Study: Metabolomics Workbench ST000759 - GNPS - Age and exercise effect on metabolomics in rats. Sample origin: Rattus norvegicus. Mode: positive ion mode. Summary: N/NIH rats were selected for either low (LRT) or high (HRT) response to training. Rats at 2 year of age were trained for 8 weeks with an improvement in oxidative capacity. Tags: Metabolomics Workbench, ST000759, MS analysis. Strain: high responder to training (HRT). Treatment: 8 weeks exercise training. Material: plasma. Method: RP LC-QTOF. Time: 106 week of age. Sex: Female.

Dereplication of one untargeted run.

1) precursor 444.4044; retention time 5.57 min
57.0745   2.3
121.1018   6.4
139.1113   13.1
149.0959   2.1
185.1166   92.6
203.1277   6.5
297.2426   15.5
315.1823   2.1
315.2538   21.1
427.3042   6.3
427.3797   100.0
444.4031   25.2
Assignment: Ion C26H54NO4+, likely [M+NH4]+ of C26H50O4; structure open. Confidence 1.00.
Peak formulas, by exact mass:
- 121.1018 C9H13+
- 139.1113 C9H15O+
- 185.1166 C10H17O3+
- 203.1277 C10H19O4+
- 315.2538 C18H35O4+
- 427.3797 C26H51O4+
- 444.4031 C26H54NO4+ (precursor)
Ranked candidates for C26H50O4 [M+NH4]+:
- Dioctyl sebacate, CCCCCCCCOC(=O)CCCCCCCCC(=O)OCCCCCCCC 0.30
- bis (2ethylhexyl) sebacate, CCCCC(CC)COC(=O)CCCCCCCCC(=O)OCC(CC)CCCC 0.09
- bis(6-methylheptyl) decanedioate, CC(C)CCCCCOC(=O)CCCCCCCCC(=O)OCCCCCC(C)C 0.07
- not listed 0.54

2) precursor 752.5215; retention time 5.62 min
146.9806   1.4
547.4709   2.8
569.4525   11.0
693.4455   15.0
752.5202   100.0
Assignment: Ion C40H76NNaO8P+, likely [M+Na]+ of C40H76NO8P; structure open. Likely class: Glycerophospholipids. Confidence 0.98.
Peak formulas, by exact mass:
- 693.4455 C37H67NaO8P+
- 752.5202 C40H76NNaO8P+ (precursor)

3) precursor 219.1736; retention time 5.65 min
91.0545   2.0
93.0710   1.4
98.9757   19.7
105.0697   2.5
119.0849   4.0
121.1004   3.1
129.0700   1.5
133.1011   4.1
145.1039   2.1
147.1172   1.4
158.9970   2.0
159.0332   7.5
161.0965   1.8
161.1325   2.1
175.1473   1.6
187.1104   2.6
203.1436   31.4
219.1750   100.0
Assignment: Composition C15H23O+; not identified further. Confidence 1.00.
Peak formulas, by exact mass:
- 91.0545 C7H7+
- 93.0710 C7H9+
- 105.0697 C8H9+
- 119.0849 C9H11+
- 121.1004 C9H13+
- 133.1011 C10H13+
- 147.1172 C11H15+
- 161.0965 C11H13O+
- 161.1325 C12H17+
- 175.1473 C13H19+
- 203.1436 C14H19O+
- 219.1750 C15H23O+ (precursor)
Ranked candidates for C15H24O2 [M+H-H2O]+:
- 3,5-Di-tert-butyl-4-hydroxybenzyl alcohol, CC(C)(C)c1cc(CO)cc(C(C)(C)C)c1O 0.30
- not listed 0.70

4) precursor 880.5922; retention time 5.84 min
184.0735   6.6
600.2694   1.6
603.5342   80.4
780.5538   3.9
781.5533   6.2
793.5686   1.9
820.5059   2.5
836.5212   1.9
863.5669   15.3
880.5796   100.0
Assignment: Level 3: PI 36:2 | C45H83O13P | [M+NH4]+.
Peak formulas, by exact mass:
- 603.5342 C39H71O4+
- 780.5538 C44H79NO8P+
- 863.5669 C45H84O13P+

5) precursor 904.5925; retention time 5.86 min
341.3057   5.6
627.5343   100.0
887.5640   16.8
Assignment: Ion C47H87NO13P+, likely [M+NH4]+ of C47H83O13P; structure open. Likely class: Glycerophospholipids. Confidence 0.99.
Peak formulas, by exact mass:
- 341.3057 C21H41O3+
- 627.5343 C41H71O4+
- 887.5640 C47H84O13P+

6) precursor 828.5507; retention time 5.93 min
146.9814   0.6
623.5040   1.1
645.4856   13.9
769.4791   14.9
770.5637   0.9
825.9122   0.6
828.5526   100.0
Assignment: Ion C46H80NNaO8P+, likely [M+Na]+ of C46H80NO8P; structure open. Likely class: Glycerophospholipids. Confidence 0.92.
Peak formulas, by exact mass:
- 146.9814 C2H5NaO4P+
- 769.4791 C43H71NaO8P+
- 828.5526 C46H80NNaO8P+ (precursor)

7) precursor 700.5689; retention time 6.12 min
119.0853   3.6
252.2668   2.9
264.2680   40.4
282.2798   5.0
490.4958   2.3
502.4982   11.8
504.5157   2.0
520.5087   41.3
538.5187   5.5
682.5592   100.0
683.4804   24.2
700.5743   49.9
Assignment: Fragments are those of a hexosylceramide. Mass fits HexCer 18:1;O2/16:0, C40H77NO8, as [M+H]+.
Peak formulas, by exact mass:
- 264.2680 C18H34N+
- 282.2798 C18H36NO+
- 502.4982 C34H64NO+
- 520.5087 C34H66NO2+
- 538.5187 C34H68NO3+
- 682.5592 C40H76NO7+
- 700.5743 C40H78NO8+ (precursor)

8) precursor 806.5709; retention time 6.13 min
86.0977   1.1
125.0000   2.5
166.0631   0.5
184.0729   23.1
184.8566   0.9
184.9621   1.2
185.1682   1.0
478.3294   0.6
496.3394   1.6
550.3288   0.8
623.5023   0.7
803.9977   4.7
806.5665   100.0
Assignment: [M+H]+ of PC 38:6, C46H80NO8P (rule-based lipid annotation).
Peak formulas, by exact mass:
- 125.0000 C2H6O4P+
- 184.0729 C5H15NO4P+
- 806.5665 C46H81NO8P+ (precursor)

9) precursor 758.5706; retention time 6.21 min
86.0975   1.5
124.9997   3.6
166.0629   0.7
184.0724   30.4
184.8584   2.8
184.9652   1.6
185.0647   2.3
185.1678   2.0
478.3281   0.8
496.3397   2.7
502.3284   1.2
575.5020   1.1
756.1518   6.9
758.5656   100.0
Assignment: PC 34:2, C42H80NO8P, [M+H]+; phosphatidylcholine by its class-specific fragments. Only the total of carbons and double bonds is known.
Peak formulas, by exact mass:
- 86.0975 C5H12N+
- 124.9997 C2H6O4P+
- 184.0724 C5H15NO4P+
- 496.3397 C24H51NO7P+
- 758.5656 C42H81NO8P+ (precursor)

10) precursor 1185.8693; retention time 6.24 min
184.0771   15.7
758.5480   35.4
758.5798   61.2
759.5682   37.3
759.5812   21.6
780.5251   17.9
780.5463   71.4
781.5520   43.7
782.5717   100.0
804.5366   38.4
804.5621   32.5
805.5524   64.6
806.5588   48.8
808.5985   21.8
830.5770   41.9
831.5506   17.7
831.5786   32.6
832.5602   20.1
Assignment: No confident match or formula.

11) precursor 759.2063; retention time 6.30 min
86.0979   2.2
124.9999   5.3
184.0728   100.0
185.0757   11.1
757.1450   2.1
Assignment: No annotation.

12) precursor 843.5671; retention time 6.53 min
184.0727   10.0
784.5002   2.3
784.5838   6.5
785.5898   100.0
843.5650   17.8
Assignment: No confident match or formula.

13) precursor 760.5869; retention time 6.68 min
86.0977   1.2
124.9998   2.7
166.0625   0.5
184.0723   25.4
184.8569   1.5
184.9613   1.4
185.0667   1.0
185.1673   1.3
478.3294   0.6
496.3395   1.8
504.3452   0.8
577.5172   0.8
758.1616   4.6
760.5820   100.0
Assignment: Lipid: PC 34:1 (C42H82NO8P, [M+H]+).
Peak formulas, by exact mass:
- 124.9998 C2H6O4P+
- 184.0723 C5H15NO4P+
- 496.3395 C24H51NO7P+
- 760.5820 C42H83NO8P+ (precursor)

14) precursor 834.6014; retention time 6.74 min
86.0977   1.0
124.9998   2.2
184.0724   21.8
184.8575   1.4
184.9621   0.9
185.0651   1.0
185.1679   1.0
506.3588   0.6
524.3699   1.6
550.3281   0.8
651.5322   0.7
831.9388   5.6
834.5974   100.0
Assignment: Fragments are those of a phosphatidylcholine. Mass fits PC 40:6, C48H84NO8P, as [M+H]+.
Peak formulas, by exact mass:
- 124.9998 C2H6O4P+
- 184.0724 C5H15NO4P+
- 524.3699 C26H55NO7P+
- 834.5974 C48H85NO8P+ (precursor)

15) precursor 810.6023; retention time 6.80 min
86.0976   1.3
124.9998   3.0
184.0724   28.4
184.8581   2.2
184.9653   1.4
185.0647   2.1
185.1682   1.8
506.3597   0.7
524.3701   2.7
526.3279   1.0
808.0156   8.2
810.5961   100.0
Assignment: [M+H]+ of PC 38:4, C46H84NO8P (rule-based lipid annotation).
Peak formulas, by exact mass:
- 124.9998 C2H6O4P+
- 184.0724 C5H15NO4P+
- 524.3701 C26H55NO7P+
- 810.5961 C46H85NO8P+ (precursor)

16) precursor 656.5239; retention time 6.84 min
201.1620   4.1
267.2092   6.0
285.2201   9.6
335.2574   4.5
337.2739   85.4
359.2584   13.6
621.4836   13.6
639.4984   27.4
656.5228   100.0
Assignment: Ion C41H70NO5+, likely [M+NH4]+ of C41H66O5; structure open. Confidence 1.00.
Peak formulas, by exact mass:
- 285.2201 C20H29O+
- 335.2574 C21H35O3+
- 337.2739 C21H37O3+
- 359.2584 C23H35O3+
- 639.4984 C41H67O5+
- 656.5228 C41H70NO5+ (precursor)

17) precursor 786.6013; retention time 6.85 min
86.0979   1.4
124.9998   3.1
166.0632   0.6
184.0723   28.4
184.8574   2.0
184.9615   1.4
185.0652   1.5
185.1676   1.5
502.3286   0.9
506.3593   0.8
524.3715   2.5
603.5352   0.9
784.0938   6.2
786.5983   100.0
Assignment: [M+H]+ of PC 36:2, C44H84NO8P (rule-based lipid annotation).
Peak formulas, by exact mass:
- 124.9998 C2H6O4P+
- 184.0723 C5H15NO4P+
- 524.3715 C26H55NO7P+
- 786.5983 C44H85NO8P+ (precursor)

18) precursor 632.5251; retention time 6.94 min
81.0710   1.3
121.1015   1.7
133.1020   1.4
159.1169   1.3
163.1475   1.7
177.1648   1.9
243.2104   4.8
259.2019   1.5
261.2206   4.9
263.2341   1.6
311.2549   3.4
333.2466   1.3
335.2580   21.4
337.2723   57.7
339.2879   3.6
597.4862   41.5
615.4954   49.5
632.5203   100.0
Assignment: Fragments are those of a diacylglycerol. Mass fits DG 18:2_18:3, C39H66O5, as [M+NH4]+.
Peak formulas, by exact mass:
- 243.2104 C18H27+
- 261.2206 C18H29O+
- 335.2580 C21H35O3+
- 337.2723 C21H37O3+
- 339.2879 C21H39O3+
- 597.4862 C39H65O4+
- 615.4954 C39H67O5+
- 632.5203 C39H70NO5+ (precursor)

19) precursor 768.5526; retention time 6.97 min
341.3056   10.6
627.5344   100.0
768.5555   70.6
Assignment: Composition C43H79NO8P+; not identified further. Confidence 0.94.
Peak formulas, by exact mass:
- 341.3056 C21H41O3+
- 627.5344 C41H71O4+
- 768.5555 C43H79NO8P+ (precursor)

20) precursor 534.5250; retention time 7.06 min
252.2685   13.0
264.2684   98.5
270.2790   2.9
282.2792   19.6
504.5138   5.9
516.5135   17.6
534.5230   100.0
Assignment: Composition C35H68NO2+; not identified further. Likely class: Sphingolipids. Confidence 1.00.
Peak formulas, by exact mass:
- 252.2685 C17H34N+
- 264.2684 C18H34N+
- 282.2792 C18H36NO+
- 504.5138 C34H66NO+
- 516.5135 C35H66NO+
- 534.5230 C35H68NO2+ (precursor)
